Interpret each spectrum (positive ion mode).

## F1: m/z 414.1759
379.1393, 100 "C19H23O8+"; 361.1286, 72 "C19H21O7+"; 333.1338, 69 "C18H21O6+";
397.1500, 55 "C19H25O9+"; 315.1229, 51 "C18H19O5+"; 351.1446, 40 "C18H23O7+";
379.1007, 35; 287.1281, 34 "C17H19O4+"; 343.1183, 31 "C19H19O6+";
333.0968, 24 "C17H17O7+"; 273.1128, 24 "C16H17O4+"; 351.1070, 23;
319.1179, 23 "C17H19O6+"; 227.1072, 23 "C15H15O2+"; 305.1384, 22 "C17H21O5+";
269.1175, 22 "C17H17O3+"; 301.1075, 21 "C17H17O5+"; 337.1275, 19
Likely formula C19H24O9 ([M+NH4]+, ion C19H28NO9+). Estimated probability 0.97. tR 243 s.

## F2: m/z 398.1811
363.1447, 100 "C19H23O7+"; 363.1070, 78; 345.1338, 73 "C19H21O6+";
317.1388, 61 "C18H21O5+"; 381.1556, 59 "C19H25O8+"; 335.1128, 50 "C17H19O7+";
299.1283, 49 "C18H19O4+"; 381.1178, 48; 317.1021, 42 "C17H17O6+";
335.1503, 38 "C18H23O6+"; 380.1285, 35; 327.1230, 32 "C19H19O5+";
345.0965, 32; 289.1074, 30 "C16H17O5+"; 271.1331, 28 "C17H19O3+";
257.1174, 25 "C16H17O3+"; 229.1221, 24 "C15H17O2+"; 271.0974, 22 "C16H15O4+"
Likely formula C19H24O8 ([M+NH4]+, ion C19H28NO8+). Estimated probability 0.99. tR 243 s.

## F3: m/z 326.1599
326.1602, 100 "precursor"; 280.1547, 53 "C15H22NO4+"; 175.1118, 41 "C12H15O+";
203.1068, 40 "C13H15O2+"; 88.0399, 24 "C3H6NO2+"; 95.0861, 22 "C7H11+";
308.1138, 21; 202.1225, 18 "C13H16NO+"; 133.1013, 16;
262.1444, 15 "C15H20NO3+"; 248.1279, 15 "C14H18NO3+"; 308.1500, 14 "C16H22NO5+";
309.1350, 14; 80.0501, 13 "C5H6N+"; 280.1193, 11 "C14H18NO5+";
119.0857, 11 "C9H11+"; 161.0962, 11 "C11H13O+"; 207.1382, 11 "C13H19O2+"
Likely formula C16H23NO6 ([M+H]+, ion C16H24NO6+). Estimated probability 0.89. tR 245 s.

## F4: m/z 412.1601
377.1232, 100 "C19H21O8+"; 395.1304, 80; 331.1177, 59 "C18H19O6+";
359.1125, 56 "C19H19O7+"; 349.1288, 52 "C18H21O7+"; 377.1615, 44;
359.1500, 42; 331.1546, 32; 313.1437, 32;
313.1071, 31 "C18H17O5+"; 285.1129, 30 "C17H17O4+"; 412.1594, 29 "precursor";
303.1233, 28 "C17H19O5+"; 394.1516, 25 "C19H24NO8+"; 257.1178, 22 "C16H17O3+";
341.1392, 22; 241.1230, 20 "C16H17O2+"; 269.1177, 19 "C17H17O3+"
Ion formula C19H26NO9+; adduct and structure open. Estimated probability 0.99. tR 242 s.

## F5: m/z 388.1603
353.1234, 100 "C17H21O8+"; 307.1178, 81 "C16H19O6+"; 335.1126, 74 "C17H19O7+";
325.1286, 62 "C16H21O7+"; 289.1075, 54 "C16H17O5+"; 371.1318, 41;
261.1126, 38 "C15H17O4+"; 335.1495, 35; 247.0965, 31 "C14H15O4+";
279.1230, 29 "C15H19O5+"; 217.1224, 27 "C14H17O2+"; 317.1022, 26 "C17H17O6+";
353.1600, 26; 275.0919, 25 "C15H15O5+"; 289.1434, 24;
293.1027, 24 "C15H17O6+"; 243.1017, 23 "C15H15O3+"; 265.1078, 23 "C14H17O5+"
Likely formula C17H22O9 ([M+NH4]+, ion C17H26NO9+). Class: Prenol lipids. Estimated probability 0.98. tR 242 s.

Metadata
Source given for the study: environmental samples
Mass spectrometer: Q Exactive
Preparation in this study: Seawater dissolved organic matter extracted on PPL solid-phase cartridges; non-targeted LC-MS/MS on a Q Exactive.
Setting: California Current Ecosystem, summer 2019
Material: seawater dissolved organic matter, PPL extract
Extract: PPL solid-phase extraction
Study: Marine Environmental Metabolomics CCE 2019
